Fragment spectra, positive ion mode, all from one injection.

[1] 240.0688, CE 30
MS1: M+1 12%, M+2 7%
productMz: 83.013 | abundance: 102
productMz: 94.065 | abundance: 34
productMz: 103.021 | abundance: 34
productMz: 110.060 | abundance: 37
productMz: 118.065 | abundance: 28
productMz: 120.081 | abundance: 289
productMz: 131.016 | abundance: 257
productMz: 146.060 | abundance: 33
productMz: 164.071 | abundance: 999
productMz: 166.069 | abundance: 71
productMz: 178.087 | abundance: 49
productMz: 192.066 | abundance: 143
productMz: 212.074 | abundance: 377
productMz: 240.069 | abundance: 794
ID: Ion formula probably C11H14NO3S+. tR 542 s.
Ranked candidates for C11H13NO3S [M+H]+: 0.10 CSCCC1C(=O)OCc2ccc(C=O)n21 | 0.90 other
Annotated peaks: 83.013 = C4H3O2+ (C7H11NOS lost) | 120.081 = C8H10N+ (C3H4O3S lost) | 131.016 = C5H7O2S+ (C6H7NO lost) | 164.071 = C9H10NO2+ (C2H4OS lost) | 166.069 = C9H12NS+ (C2H2O3 lost) | 178.087 = C10H12NO2+ (CH2OS lost) | 192.066 = C10H10NO3+ (CH4S lost) | 212.074 = C10H14NO2S+ (CO lost) | 240.069 = precursor

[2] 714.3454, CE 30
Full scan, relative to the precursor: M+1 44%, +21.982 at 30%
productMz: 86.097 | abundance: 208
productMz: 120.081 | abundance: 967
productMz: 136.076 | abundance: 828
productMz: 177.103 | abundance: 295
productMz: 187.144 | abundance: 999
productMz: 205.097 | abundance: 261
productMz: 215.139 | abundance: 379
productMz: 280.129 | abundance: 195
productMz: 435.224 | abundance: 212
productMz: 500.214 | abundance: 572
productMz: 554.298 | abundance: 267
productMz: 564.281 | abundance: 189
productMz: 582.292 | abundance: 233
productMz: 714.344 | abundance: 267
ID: Likely formula C34H47N7O10 ([M+H]+, ion C34H48N7O10+). tR 558 s.
Annotated peaks: 86.097 = C5H12N+ | 120.081 = C8H10N+ | 136.076 = C8H10NO+ | 177.103 = C10H13N2O+ | 187.144 = C9H19N2O2+ | 205.097 = C11H13N2O2+ | 215.139 = C10H19N2O3+ | 280.129 = C13H18N3O4+ | 500.214 = C24H30N5O7+ | 582.292 = C30H40N5O7+ (C4H8N2O3 lost) | 714.344 = precursor

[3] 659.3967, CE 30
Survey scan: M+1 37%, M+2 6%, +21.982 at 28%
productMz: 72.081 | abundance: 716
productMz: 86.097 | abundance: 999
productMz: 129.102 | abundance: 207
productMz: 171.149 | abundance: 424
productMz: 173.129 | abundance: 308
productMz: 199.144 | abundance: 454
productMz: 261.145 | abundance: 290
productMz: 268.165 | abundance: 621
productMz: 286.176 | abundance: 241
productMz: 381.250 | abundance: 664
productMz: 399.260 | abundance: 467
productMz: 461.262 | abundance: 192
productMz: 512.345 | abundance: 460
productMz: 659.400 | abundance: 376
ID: Likely formula C30H54N6O10 ([M+H]+, ion C30H55N6O10+). tR 542 s.
Annotated peaks: 72.081 = C4H10N+ | 86.097 = C5H12N+ | 129.102 = C6H13N2O+ | 171.149 = C9H19N2O+ | 173.129 = C8H17N2O2+ | 199.144 = C10H19N2O2+ | 261.145 = C11H21N2O5+ | 268.165 = C13H22N3O3+ | 286.176 = C13H24N3O4+ | 461.262 = C20H37N4O8+ (C10H18N2O2 lost) | 659.400 = precursor

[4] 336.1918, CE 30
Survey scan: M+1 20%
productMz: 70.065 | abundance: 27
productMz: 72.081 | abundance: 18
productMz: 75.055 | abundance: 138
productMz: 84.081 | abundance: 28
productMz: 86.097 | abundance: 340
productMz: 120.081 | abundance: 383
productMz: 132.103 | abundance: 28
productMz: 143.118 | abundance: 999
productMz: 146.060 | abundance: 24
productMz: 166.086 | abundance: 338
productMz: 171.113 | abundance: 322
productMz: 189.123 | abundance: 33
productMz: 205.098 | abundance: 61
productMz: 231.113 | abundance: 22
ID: Likely formula C17H25N3O4 ([M+H]+, ion C17H26N3O4+). tR 539 s.
Ranked candidates for C17H25N3O4 [M+H]+: 0.20 Gly-Leu-Phe, CC(C)CC(NC(=O)CN)C(=O)NC(Cc1ccccc1)C(=O)O | 0.05 Leu-Gly-Phe, CC(C)CC(N)C(=O)NCC(=O)NC(Cc1ccccc1)C(=O)O | 0.04 Val-Ala-Phe, CC(NC(=O)C(N)C(C)C)C(=O)NC(Cc1ccccc1)C(=O)O | 0.71 other
Annotated peaks: 75.055 = C2H7N2O+ | 86.097 = C5H12N+ | 120.081 = C8H10N+ | 143.118 = C7H15N2O+ (C10H11NO3 lost) | 166.086 = C9H12NO2+ (C8H14N2O2 lost) | 171.113 = C8H15N2O2+ (C9H11NO2 lost) | 205.098 = C11H13N2O2+ (C6H13NO2 lost)

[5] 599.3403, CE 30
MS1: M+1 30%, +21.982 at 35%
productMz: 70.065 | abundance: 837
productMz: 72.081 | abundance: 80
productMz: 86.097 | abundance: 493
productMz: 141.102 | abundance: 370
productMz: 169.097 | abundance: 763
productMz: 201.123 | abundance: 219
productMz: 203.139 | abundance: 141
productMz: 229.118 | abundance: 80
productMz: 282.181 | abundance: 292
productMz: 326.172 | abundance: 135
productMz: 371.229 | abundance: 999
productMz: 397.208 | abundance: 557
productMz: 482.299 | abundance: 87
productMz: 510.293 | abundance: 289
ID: Likely formula C27H46N6O9 ([M+H]+, ion C27H47N6O9+). Likely class: Polypeptides. tR 539 s.
Annotated peaks: 70.065 = C4H8N+ | 72.081 = C4H10N+ | 86.097 = C5H12N+ | 141.102 = C7H13N2O+ | 169.097 = C8H13N2O2+ | 201.123 = C9H17N2O3+ | 203.139 = C9H19N2O3+ | 229.118 = C10H17N2O4+ | 282.181 = C14H24N3O3+ | 326.172 = C15H24N3O5+ | 397.208 = C18H29N4O6+ | 482.299 = C23H40N5O6+ (C4H7NO3 lost) | 510.293 = C24H40N5O7+ (C3H7NO2 lost)

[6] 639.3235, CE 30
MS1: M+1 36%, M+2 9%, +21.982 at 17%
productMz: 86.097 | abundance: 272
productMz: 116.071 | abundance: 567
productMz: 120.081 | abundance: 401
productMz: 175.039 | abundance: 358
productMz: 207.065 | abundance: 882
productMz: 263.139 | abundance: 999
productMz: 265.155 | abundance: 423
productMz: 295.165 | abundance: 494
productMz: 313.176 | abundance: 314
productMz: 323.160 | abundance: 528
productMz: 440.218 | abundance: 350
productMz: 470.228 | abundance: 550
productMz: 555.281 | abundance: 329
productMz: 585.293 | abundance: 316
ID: Likely formula C30H46N4O11 ([M+H]+, ion C30H47N4O11+). tR 550 s.
Ranked candidates for C30H46N4O11 [M+H]+: 0.18 CC(C)CC(NC(=O)C(NCC(=O)C(O)C(O)C(O)CO)C(C)O)C(=O)NC(Cc1ccccc1)C(=O)N1CCCC1C(=O)O (in silico) | 0.82 other
Annotated peaks: 86.097 = C5H12N+ | 116.071 = C5H10NO2+ | 120.081 = C8H10N+ | 175.039 = C10H7O3+ | 207.065 = C11H11O4+ | 263.139 = C14H19N2O3+ | 265.155 = C14H21N2O3+ | 295.165 = C15H23N2O4+ | 313.176 = C15H25N2O5+ | 323.160 = C16H23N2O5+ | 440.218 = C26H32O6+• | 585.293 = C30H41N4O8+ (3 H2O lost)

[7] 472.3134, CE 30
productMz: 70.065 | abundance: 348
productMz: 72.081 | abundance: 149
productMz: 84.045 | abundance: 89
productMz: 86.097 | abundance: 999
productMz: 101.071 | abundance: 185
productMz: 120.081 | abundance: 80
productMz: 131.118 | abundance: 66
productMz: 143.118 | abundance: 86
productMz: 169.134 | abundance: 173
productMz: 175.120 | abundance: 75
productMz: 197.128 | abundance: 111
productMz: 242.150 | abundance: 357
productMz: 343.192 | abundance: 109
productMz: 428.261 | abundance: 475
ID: Likely formula C22H41N5O6 ([M+H]+, ion C22H42N5O6+). tR 549 s.
Annotated peaks: 70.065 = C4H8N+ | 72.081 = C4H10N+ | 84.045 = C4H6NO+ | 86.097 = C5H12N+ | 101.071 = C4H9N2O+ | 120.081 = C8H10N+ | 131.118 = C6H15N2O+ | 143.118 = C7H15N2O+ | 169.134 = C9H17N2O+ | 175.120 = C6H15N4O2+ | 197.128 = C10H17N2O2+ | 242.150 = C11H20N3O3+

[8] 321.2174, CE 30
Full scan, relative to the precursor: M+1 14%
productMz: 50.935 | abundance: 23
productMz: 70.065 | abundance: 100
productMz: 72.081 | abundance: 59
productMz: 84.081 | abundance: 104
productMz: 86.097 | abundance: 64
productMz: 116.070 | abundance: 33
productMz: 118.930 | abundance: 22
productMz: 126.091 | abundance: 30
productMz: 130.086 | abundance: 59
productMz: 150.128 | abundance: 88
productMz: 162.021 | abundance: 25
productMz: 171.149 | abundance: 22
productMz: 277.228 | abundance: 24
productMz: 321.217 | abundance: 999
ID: Best formula C18H28N2O3 as [M+H]+; not identified further. tR 533 s.
Annotated peaks: 70.065 = C4H8N+ | 72.081 = C4H10N+ | 84.081 = C5H10N+ | 86.097 = C5H12N+ | 116.070 = C5H10NO2+ | 126.091 = C7H12NO+ (C11H17NO2 lost) | 130.086 = C6H12NO2+ (C12H17NO lost) | 150.128 = C10H16N+ (C8H13NO3 lost) | 171.149 = C9H19N2O+ (C9H10O2 lost) | 277.228 = C17H29N2O+ (CO2 lost) | 321.217 = precursor

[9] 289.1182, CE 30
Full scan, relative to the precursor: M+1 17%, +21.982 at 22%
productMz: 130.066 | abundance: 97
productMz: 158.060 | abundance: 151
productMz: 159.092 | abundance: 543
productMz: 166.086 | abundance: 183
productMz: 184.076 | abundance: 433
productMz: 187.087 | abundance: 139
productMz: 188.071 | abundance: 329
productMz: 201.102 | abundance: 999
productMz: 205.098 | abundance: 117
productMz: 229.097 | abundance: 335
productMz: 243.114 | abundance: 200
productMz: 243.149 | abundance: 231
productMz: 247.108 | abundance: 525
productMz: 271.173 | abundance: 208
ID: Level 4: C15H16N2O4 | [M+H]+. tR 559 s.
Annotated peaks: 130.066 = C9H8N+ (C6H9NO4 lost) | 158.060 = C10H8NO+ (C5H9NO3 lost) | 159.092 = C10H11N2+ (C5H6O4 lost) | 166.086 = C9H12NO2+ (C6H5NO2 lost) | 184.076 = C12H10NO+ (C3H7NO3 lost) | 187.087 = C11H11N2O+ (C4H6O3 lost) | 188.071 = C11H10NO2+ (C4H7NO2 lost) | 201.102 = C12H13N2O+ (C3H4O3 lost) | 205.098 = C11H13N2O2+ (C4H4O2 lost) | 229.097 = C13H13N2O2+ (C2H4O2 lost) | 243.114 = C14H15N2O2+ (CH2O2 lost) | 247.108 = C13H15N2O3+ (C2H2O lost)

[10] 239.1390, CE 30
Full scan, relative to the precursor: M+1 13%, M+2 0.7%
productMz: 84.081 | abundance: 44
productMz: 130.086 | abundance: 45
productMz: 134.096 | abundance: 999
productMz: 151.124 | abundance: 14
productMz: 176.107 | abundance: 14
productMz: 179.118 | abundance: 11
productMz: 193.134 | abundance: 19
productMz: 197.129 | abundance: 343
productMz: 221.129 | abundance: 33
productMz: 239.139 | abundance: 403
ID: The ion is C12H19N2O3+. tR 549 s.
Annotated peaks: 84.081 = C5H10N+ (C7H9NO3 lost) | 130.086 = C6H12NO2+ (C6H7NO lost) | 134.096 = C9H12N+ (C3H7NO3 lost) | 197.129 = C10H17N2O2+ (C2H2O lost) | 239.139 = precursor

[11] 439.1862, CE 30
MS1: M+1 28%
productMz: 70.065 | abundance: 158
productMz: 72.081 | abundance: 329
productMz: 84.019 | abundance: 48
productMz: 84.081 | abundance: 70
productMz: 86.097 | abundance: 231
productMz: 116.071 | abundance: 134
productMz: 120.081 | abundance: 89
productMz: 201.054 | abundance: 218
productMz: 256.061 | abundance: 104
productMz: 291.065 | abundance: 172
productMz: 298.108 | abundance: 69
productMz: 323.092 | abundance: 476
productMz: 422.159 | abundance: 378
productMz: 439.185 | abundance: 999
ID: The ion is best explained as C24H27N2O6+. tR 557 s.
Annotated peaks: 70.065 = C4H8N+ | 72.081 = C4H10N+ | 84.081 = C5H10N+ | 86.097 = C5H12N+ | 116.071 = C5H10NO2+ | 120.081 = C8H10N+ | 201.054 = C12H9O3+ | 256.061 = C14H10NO4+ (C10H17NO2 lost) | 291.065 = C18H11O4+ (C6H16N2O2 lost) | 298.108 = C17H16NO4+ (C7H11NO2 lost) | 323.092 = C19H15O5+ (C5H12N2O lost) | 422.159 = C24H24NO6+ (NH3 lost) | 439.185 = precursor

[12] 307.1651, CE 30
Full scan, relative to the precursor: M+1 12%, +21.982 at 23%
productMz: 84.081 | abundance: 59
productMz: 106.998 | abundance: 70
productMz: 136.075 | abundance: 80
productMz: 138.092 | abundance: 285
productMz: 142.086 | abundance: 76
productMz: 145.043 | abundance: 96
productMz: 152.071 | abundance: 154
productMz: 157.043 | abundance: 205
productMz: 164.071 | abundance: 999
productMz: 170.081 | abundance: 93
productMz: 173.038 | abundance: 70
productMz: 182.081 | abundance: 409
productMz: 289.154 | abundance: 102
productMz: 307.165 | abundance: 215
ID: The ion is C16H23N2O4+. tR 537 s.
Annotated peaks: 84.081 = C5H10N+ | 136.075 = C8H10NO+ (C8H13NO3 lost) | 138.092 = C8H12NO+ (C8H11NO3 lost) | 142.086 = C7H12NO2+ (C9H11NO2 lost) | 152.071 = C8H10NO2+ (C8H13NO2 lost) | 164.071 = C9H10NO2+ (C7H13NO2 lost) | 170.081 = C8H12NO3+ (C8H11NO lost) | 182.081 = C9H12NO3+ (C7H11NO lost) | 307.165 = precursor

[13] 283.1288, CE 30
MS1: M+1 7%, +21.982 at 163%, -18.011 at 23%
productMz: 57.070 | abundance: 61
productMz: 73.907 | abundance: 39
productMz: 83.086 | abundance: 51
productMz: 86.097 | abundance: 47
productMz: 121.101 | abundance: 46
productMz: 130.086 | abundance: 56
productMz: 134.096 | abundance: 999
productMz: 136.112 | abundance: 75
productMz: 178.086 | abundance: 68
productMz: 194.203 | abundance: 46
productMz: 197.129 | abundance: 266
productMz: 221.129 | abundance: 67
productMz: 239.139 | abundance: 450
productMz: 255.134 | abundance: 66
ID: Ion formula probably C13H19N2O5+. tR 549 s.
Annotated peaks: 57.070 = C4H9+ | 83.086 = C6H11+ | 86.097 = C5H12N+ (C8H7NO5 lost) | 121.101 = C9H13+ (C4H6N2O5 lost) | 130.086 = C6H12NO2+ (C7H7NO3 lost) | 134.096 = C9H12N+ (C4H7NO5 lost) | 136.112 = C9H14N+ (C4H5NO5 lost) | 178.086 = C10H12NO2+ (C3H7NO3 lost) | 197.129 = C10H17N2O2+ (C3H2O3 lost) | 221.129 = C12H17N2O2+ (CH2O3 lost) | 239.139 = C12H19N2O3+ (CO2 lost) | 255.134 = C12H19N2O4+ (CO lost)

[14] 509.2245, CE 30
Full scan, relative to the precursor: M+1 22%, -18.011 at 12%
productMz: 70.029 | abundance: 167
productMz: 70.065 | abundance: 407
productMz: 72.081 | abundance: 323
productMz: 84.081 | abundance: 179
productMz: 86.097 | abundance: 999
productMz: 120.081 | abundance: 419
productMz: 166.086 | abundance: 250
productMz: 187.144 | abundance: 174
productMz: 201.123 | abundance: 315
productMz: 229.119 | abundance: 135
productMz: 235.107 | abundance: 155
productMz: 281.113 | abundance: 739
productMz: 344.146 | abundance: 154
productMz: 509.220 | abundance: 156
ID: Likely formula C23H32N4O9 ([M+H]+, ion C23H33N4O9+). tR 539 s.
Annotated peaks: 70.029 = C3H4NO+ | 70.065 = C4H8N+ | 72.081 = C4H10N+ | 84.081 = C5H10N+ | 86.097 = C5H12N+ | 120.081 = C8H10N+ | 166.086 = C9H12NO2+ | 187.144 = C9H19N2O2+ | 201.123 = C9H17N2O3+ | 229.119 = C10H17N2O4+ | 235.107 = C12H15N2O3+ | 281.113 = C13H17N2O5+ | 344.146 = C14H22N3O7+ (C9H11NO2 lost) | 509.220 = precursor

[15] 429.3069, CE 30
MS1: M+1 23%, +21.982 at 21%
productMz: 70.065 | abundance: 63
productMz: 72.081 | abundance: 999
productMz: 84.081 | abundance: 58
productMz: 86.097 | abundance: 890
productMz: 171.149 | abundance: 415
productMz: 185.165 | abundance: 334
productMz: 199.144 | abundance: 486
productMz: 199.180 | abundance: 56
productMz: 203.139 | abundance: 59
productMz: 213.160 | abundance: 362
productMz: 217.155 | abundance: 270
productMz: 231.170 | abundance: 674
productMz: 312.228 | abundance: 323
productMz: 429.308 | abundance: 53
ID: Likely formula C21H40N4O5 ([M+H]+, ion C21H41N4O5+). tR 537 s.
Ranked candidates for C21H40N4O5 [M+H]+: 0.09 CC(C)CC(NC(=O)C(NC(=O)C(N)C(C)C)C(C)C)C(=O)NC(C(=O)O)C(C)C (in silico) | 0.03 CCC(C)C(NC(=O)C(NC(=O)C(N)C(C)C)C(C)C)C(=O)NC(C(=O)O)C(C)C (in silico) | 0.88 other
Annotated peaks: 70.065 = C4H8N+ | 72.081 = C4H10N+ | 84.081 = C5H10N+ | 86.097 = C5H12N+ | 171.149 = C9H19N2O+ | 185.165 = C10H21N2O+ | 199.144 = C10H19N2O2+ | 199.180 = C11H23N2O+ | 203.139 = C9H19N2O3+ | 213.160 = C11H21N2O2+ | 217.155 = C10H21N2O3+ | 231.170 = C11H23N2O3+ (C10H18N2O2 lost) | 312.228 = C16H30N3O3+ (C5H11NO2 lost) | 429.308 = precursor

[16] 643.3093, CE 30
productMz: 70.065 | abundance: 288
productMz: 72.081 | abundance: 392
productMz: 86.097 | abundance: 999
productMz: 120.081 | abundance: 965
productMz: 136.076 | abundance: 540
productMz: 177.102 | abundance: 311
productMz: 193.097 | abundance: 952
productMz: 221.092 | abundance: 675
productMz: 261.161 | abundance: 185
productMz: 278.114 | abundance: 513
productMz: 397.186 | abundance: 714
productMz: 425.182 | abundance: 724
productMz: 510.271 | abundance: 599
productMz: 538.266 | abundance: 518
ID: Likely formula C31H42N6O9 ([M+H]+, ion C31H43N6O9+). tR 550 s.
Annotated peaks: 70.065 = C4H8N+ | 72.081 = C4H10N+ | 86.097 = C5H12N+ | 120.081 = C8H10N+ | 136.076 = C8H10NO+ | 177.102 = C10H13N2O+ | 193.097 = C10H13N2O2+ | 221.092 = C11H13N2O3+ | 261.161 = C15H21N2O2+ | 278.114 = C13H16N3O4+ | 538.266 = C28H36N5O6+ (C3H7NO3 lost)

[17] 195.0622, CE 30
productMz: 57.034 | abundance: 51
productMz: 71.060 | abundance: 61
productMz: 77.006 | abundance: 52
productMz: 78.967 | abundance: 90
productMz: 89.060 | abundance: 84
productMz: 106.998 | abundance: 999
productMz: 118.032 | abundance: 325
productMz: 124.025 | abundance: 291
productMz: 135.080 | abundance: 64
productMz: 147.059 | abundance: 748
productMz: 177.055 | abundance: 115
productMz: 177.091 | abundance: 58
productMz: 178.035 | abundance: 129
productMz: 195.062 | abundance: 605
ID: Likely formula C6H14N2OS2 ([M+H]+, ion C6H15N2OS2+). tR 539 s.
Annotated peaks: 57.034 = C3H5O+ (C3H10N2S2 lost) | 71.060 = C3H7N2+ (C3H8OS2 lost) | 77.006 = C2H5OS+ (C4H10N2S lost) | 78.967 = CH3S2+ (C5H12N2O lost) | 106.998 = C3H7S2+ (C3H8N2O lost) | 118.032 = C4H8NOS+ (C2H7NS lost) | 124.025 = C3H10NS2+ (C3H5NO lost) | 147.059 = C5H11N2OS+ (CH4S lost) | 178.035 = C6H12NOS2+ (NH3 lost) | 195.062 = precursor

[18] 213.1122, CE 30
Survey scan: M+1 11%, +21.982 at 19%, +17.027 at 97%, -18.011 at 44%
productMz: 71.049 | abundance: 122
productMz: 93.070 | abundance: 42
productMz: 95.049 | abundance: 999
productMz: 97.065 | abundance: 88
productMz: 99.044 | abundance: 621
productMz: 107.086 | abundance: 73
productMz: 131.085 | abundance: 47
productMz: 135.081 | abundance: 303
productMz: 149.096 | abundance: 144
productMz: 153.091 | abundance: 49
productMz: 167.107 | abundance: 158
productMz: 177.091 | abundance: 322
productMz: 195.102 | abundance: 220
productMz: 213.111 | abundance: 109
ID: The ion is C11H17O4+. tR 560 s.
Annotated peaks: 71.049 = C4H7O+ (C7H10O3 lost) | 93.070 = C7H9+ (C4H8O4 lost) | 95.049 = C6H7O+ (C5H10O3 lost) | 97.065 = C6H9O+ (C5H8O3 lost) | 99.044 = C5H7O2+ (C6H10O2 lost) | 107.086 = C8H11+ (C3H6O4 lost) | 131.085 = C10H11+ (CH6O4 lost) | 135.081 = C9H11O+ (C2H6O3 lost) | 149.096 = C10H13O+ (CH2O2 + H2O lost) | 153.091 = C9H13O2+ (C2H4O2 lost) | 167.107 = C10H15O2+ (CH2O2 lost) | 177.091 = C11H13O2+ (2 H2O lost) | 195.102 = C11H15O3+ (H2O lost) | 213.111 = precursor

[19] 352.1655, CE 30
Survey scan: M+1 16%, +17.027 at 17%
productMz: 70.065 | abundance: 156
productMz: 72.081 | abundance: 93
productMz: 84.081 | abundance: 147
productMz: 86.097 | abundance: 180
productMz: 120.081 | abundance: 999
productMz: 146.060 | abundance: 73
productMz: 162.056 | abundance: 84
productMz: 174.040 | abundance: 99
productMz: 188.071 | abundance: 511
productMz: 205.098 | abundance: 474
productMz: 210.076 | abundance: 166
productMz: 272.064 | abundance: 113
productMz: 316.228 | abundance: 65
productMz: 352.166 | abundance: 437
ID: Tentative: H-phe-trp-oh (C20H21N3O3, [M+H]+), NC(Cc1ccccc1)C(=O)NC(Cc1c[nH]c2ccccc12)C(=O)O, or a close isomer. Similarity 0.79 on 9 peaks. tR 551 s.
Annotated peaks: 70.065 = C4H8N+ | 72.081 = C4H10N+ | 84.081 = C5H10N+ | 86.097 = C5H12N+ | 120.081 = C8H10N+ | 146.060 = C9H8NO+ | 188.071 = C11H10NO2+ (C9H12N2O lost) | 205.098 = C11H13N2O2+ (C9H9NO lost) | 352.166 = precursor

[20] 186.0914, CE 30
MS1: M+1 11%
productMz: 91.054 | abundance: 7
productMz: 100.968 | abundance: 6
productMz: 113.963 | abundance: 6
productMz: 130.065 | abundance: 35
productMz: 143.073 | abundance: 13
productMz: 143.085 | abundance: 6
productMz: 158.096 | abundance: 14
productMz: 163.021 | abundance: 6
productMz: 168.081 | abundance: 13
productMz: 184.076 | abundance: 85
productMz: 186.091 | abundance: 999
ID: Level 4: C12H12NO+. tR 548 s.
Annotated peaks: 91.054 = C7H7+ (C5H5NO lost) | 130.065 = C9H8N+ (C3H4O lost) | 143.073 = C10H9N+• | 143.085 = C11H11+ (HNCO lost) | 158.096 = C11H12N+ (CO lost) | 168.081 = C12H10N+ (H2O lost) | 186.091 = precursor

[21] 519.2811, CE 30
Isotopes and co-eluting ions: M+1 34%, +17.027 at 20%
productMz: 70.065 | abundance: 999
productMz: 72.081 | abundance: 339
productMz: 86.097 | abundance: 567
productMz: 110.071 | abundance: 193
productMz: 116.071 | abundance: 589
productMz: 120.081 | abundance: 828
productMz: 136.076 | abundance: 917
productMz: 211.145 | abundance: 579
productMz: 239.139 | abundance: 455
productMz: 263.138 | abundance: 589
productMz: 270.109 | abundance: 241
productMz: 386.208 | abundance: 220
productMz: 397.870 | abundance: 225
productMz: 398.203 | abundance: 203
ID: Likely formula C26H38N4O7 ([M+H]+, ion C26H39N4O7+). tR 553 s.
Annotated peaks: 70.065 = C4H8N+ | 72.081 = C4H10N+ | 86.097 = C5H12N+ | 110.071 = C5H8N3+ | 116.071 = C5H10NO2+ | 120.081 = C8H10N+ | 136.076 = C8H10NO+ | 211.145 = C11H19N2O2+ | 239.139 = C12H19N2O3+ | 263.138 = C14H19N2O3+ | 270.109 = C11H16N3O5+ | 386.208 = C21H28N3O4+ (C5H11NO3 lost)

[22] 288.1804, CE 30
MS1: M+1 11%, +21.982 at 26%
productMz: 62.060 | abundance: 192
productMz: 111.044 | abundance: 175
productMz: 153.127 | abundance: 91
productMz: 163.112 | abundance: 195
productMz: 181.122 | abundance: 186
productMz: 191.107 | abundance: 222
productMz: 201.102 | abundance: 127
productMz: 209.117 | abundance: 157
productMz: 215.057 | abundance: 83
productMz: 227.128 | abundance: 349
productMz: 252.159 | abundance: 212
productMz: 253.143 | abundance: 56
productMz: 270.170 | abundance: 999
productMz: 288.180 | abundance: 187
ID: Likely formula C14H25NO5 ([M+H]+, ion C14H26NO5+). tR 559 s.
Ranked candidates for C14H25NO5 [M+H]+: 0.15 O=C(O)CCCCCCCC(=O)CCC(=O)NCCO | 0.85 other
Annotated peaks: 62.060 = C2H8NO+ | 111.044 = C6H7O2+ (C8H19NO3 lost) | 153.127 = C10H17O+ (C4H9NO4 lost) | 163.112 = C11H15O+ (C3H11NO4 lost) | 181.122 = C11H17O2+ (C3H9NO3 lost) | 191.107 = C12H15O2+ (C2H11NO3 lost) | 209.117 = C12H17O3+ (C2H9NO2 lost) | 227.128 = C12H19O4+ (C2H7NO lost) | 252.159 = C14H22NO3+ (2 H2O lost) | 253.143 = C14H21O4+ (H2O + NH3 lost) | 270.170 = C14H24NO4+ (H2O lost) | 288.180 = precursor

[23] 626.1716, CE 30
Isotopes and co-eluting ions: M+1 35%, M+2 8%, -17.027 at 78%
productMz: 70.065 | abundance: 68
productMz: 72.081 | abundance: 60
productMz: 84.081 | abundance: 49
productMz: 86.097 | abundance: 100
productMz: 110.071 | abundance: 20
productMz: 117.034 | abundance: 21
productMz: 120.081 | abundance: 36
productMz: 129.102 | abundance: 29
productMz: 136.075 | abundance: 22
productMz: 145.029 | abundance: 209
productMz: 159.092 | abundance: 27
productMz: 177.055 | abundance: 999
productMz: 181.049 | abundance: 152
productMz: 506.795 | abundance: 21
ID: The ion is C27H32NO16+. tR 560 s.
Annotated peaks: 145.029 = C9H5O2+ | 177.055 = C10H9O3+ | 181.049 = C9H9O4+

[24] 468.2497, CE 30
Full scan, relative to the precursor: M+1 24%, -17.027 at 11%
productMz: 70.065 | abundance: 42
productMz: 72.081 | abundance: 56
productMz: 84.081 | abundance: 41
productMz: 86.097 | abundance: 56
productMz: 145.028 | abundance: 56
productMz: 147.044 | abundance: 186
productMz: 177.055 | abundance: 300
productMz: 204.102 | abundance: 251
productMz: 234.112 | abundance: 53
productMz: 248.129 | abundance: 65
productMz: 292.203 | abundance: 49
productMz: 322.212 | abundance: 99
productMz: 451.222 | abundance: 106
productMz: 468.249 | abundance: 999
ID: The ion is C26H34N3O5+. tR 542 s.
Annotated peaks: 70.065 = C4H8N+ | 72.081 = C4H10N+ | 84.081 = C5H10N+ | 86.097 = C5H12N+ | 145.028 = C9H5O2+ | 147.044 = C9H7O2+ | 177.055 = C10H9O3+ | 204.102 = C12H14NO2+ | 234.112 = C13H16NO3+ | 248.129 = C14H18NO3+ | 292.203 = C16H26N3O2+ (C10H8O3 lost) | 322.212 = C17H28N3O3+ (C9H6O2 lost) | 451.222 = C26H31N2O5+ (NH3 lost) | 468.249 = precursor

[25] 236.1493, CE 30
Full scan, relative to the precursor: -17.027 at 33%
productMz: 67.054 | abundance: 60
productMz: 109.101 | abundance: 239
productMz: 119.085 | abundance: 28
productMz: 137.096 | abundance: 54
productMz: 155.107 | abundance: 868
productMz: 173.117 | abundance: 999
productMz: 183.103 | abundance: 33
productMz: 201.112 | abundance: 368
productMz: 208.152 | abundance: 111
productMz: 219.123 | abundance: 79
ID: The ion is C10H22NO5+. tR 533 s.
Annotated peaks: 67.054 = C5H7+ (C5H15NO5 lost) | 109.101 = C8H13+ (C2H9NO5 lost) | 137.096 = C9H13O+ (CH9NO4 lost) | 155.107 = C9H15O2+ (CH7NO3 lost) | 173.117 = C9H17O3+ (CH5NO2 lost) | 201.112 = C10H17O4+ (H2O + NH3 lost) | 219.123 = C10H19O5+ (NH3 lost)

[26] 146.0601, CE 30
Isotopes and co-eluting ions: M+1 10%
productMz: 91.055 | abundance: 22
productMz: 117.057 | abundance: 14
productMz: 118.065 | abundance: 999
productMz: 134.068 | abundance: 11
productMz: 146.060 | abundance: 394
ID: The ion is C9H8NO+. tR 554 s.
Annotated peaks: 118.065 = C8H8N+ (CO lost) | 146.060 = precursor

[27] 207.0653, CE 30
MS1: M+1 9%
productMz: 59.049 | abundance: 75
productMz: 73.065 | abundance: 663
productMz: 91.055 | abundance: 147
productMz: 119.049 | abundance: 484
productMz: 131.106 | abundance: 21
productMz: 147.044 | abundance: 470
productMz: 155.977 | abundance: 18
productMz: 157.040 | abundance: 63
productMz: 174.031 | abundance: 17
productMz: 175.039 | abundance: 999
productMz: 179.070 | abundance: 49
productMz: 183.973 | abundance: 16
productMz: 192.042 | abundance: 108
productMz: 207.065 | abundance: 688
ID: The ion is C11H11O4+. tR 540 s.
Annotated peaks: 59.049 = C3H7O+ (C8H4O3 lost) | 91.055 = C7H7+ (C4H4O4 lost) | 119.049 = C8H7O+ (C3H4O3 lost) | 147.044 = C9H7O2+ (C2H4O2 lost) | 175.039 = C10H7O3+ (CH4O lost) | 179.070 = C10H11O3+ (CO lost) | 192.042 = C10H8O4+• | 207.065 = precursor

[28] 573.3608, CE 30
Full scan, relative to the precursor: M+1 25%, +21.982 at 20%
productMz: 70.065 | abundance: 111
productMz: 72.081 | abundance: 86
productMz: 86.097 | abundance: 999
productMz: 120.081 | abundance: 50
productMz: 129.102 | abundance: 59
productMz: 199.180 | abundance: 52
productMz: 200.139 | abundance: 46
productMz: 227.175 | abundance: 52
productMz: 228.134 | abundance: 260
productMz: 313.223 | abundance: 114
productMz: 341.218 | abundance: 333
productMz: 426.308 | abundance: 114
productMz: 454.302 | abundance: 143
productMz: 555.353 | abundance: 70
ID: Likely formula C26H48N6O8 ([M+H]+, ion C26H49N6O8+). tR 546 s.
Annotated peaks: 70.065 = C4H8N+ | 72.081 = C4H10N+ | 86.097 = C5H12N+ | 120.081 = C8H10N+ | 129.102 = C6H13N2O+ | 199.180 = C11H23N2O+ | 200.139 = C9H18N3O2+ | 227.175 = C12H23N2O2+ | 228.134 = C10H18N3O3+ | 313.223 = C15H29N4O3+ | 426.308 = C21H40N5O4+ (C5H9NO4 lost) | 454.302 = C22H40N5O5+ (C4H9NO3 lost)

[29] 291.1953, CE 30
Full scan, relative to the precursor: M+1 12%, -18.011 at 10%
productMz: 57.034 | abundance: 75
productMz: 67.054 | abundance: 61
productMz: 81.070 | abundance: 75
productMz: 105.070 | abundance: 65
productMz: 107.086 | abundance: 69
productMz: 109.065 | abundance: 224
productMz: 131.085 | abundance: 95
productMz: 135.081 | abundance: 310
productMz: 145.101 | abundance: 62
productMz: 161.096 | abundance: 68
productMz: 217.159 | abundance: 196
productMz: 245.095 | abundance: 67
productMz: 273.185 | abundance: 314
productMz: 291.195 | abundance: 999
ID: The ion is C18H27O3+. tR 548 s.
Annotated peaks: 57.034 = C3H5O+ | 67.054 = C5H7+ | 81.070 = C6H9+ | 105.070 = C8H9+ (C10H18O3 lost) | 107.086 = C8H11+ (C10H16O3 lost) | 109.065 = C7H9O+ (C11H18O2 lost) | 131.085 = C10H11+ (C8H16O3 lost) | 135.081 = C9H11O+ (C9H16O2 lost) | 145.101 = C11H13+ (C7H14O3 lost) | 161.096 = C11H13O+ (C7H14O2 lost) | 217.159 = C15H21O+ (C3H6O2 lost) | 273.185 = C18H25O2+ (H2O lost) | 291.195 = precursor

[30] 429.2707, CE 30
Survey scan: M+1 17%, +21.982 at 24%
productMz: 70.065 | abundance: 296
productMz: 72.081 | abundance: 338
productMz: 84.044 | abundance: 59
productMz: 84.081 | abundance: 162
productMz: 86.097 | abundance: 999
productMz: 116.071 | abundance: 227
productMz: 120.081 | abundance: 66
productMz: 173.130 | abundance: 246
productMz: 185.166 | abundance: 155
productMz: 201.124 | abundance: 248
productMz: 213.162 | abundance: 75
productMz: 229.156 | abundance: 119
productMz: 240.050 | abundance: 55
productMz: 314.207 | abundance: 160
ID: Likely formula C20H36N4O6 ([M+H]+, ion C20H37N4O6+). tR 533 s.
Annotated peaks: 70.065 = C4H8N+ | 72.081 = C4H10N+ | 84.044 = C4H6NO+ | 84.081 = C5H10N+ | 86.097 = C5H12N+ | 116.071 = C5H10NO2+ | 120.081 = C8H10N+ | 173.130 = C8H17N2O2+ | 185.166 = C10H21N2O+ | 201.124 = C9H17N2O3+ | 229.156 = C11H21N2O3+ | 314.207 = C15H28N3O4+ (C5H9NO2 lost)

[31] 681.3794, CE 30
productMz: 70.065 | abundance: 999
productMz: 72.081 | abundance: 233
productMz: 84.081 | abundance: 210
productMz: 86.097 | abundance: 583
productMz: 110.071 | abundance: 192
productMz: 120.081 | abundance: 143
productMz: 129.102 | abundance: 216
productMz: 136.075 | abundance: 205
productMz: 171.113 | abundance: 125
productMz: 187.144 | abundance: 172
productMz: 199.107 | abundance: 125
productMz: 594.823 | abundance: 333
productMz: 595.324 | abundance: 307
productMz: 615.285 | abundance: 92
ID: Likely formula C30H54N6O10 ([M+Na]+, ion C30H54N6NaO10+). Likely class: Carboxylic acids and derivatives. This ion alone may not settle the call. tR 543 s.
Annotated peaks: 70.065 = C4H8N+ | 72.081 = C4H10N+ | 84.081 = C5H10N+ | 86.097 = C5H12N+ | 110.071 = C5H8N3+ | 120.081 = C8H10N+ | 129.102 = C6H13N2O+ | 136.075 = C8H10NO+ | 171.113 = C8H15N2O2+ | 187.144 = C9H19N2O2+ | 199.107 = C9H15N2O3+

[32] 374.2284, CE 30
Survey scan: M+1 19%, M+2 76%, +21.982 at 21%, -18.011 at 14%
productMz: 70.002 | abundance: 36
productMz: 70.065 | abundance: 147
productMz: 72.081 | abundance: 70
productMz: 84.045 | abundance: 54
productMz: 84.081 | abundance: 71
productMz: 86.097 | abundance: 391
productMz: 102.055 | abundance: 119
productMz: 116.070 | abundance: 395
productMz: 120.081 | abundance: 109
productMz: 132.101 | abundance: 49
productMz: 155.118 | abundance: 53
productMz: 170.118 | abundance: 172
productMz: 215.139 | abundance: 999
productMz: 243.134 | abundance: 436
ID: Likely formula C17H31N3O6 ([M+H]+, ion C17H32N3O6+). tR 553 s.
Annotated peaks: 70.065 = C4H8N+ | 72.081 = C4H10N+ | 84.045 = C4H6NO+ | 84.081 = C5H10N+ | 86.097 = C5H12N+ | 102.055 = C4H8NO2+ | 116.070 = C5H10NO2+ | 120.081 = C8H10N+ | 132.101 = C6H14NO2+ | 155.118 = C8H15N2O+ | 170.118 = C9H16NO2+ | 215.139 = C10H19N2O3+ (C7H13NO3 lost) | 243.134 = C11H19N2O4+ (C6H13NO2 lost)

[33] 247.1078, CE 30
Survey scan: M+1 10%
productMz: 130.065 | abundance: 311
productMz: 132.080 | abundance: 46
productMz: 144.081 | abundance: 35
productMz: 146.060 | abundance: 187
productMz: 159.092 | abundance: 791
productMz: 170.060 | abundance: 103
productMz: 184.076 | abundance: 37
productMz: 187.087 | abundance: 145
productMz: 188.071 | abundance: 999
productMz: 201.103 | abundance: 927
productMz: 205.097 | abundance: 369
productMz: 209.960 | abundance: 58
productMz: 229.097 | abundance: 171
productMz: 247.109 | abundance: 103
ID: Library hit: N-Acetyltryptophan; C13H14N2O3; [M+H]+; CC(=O)NC(Cc1c[nH]c2ccccc12)C(=O)O. Regioisomers cannot be ruled out by MS2. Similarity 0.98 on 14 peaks. tR 534 s.
Annotated peaks: 130.065 = C9H8N+ indolylmethyl (quinolinium) | 132.080 = C9H10N+ (piece *Cc1c[nH]c2ccccc12) | 144.081 = C10H10N+ (C3H5NO3 lost) | 146.060 = C9H8NO+ (C4H7NO2 lost) | 159.092 = C10H11N2+ tryptophan immonium | 170.060 = C11H8NO+ (C2H7NO2 lost) | 184.076 = C12H10NO+ (CH5NO2 lost) | 187.087 = C11H11N2O+ (C2H4O2 lost) | 188.071 = C11H10NO2+ (piece *C(Cc1c[nH]c2ccccc12)C(=O)O) | 201.103 = C12H13N2O+ (CH2O2 lost) | 205.097 = C11H13N2O2+ (C2H2O lost) | 229.097 = C13H13N2O2+ (H2O lost) | 247.109 = precursor

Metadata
Mass spectrometer: Thermo Q Exactive Orbitrap
Run type: pooled QC
Sample: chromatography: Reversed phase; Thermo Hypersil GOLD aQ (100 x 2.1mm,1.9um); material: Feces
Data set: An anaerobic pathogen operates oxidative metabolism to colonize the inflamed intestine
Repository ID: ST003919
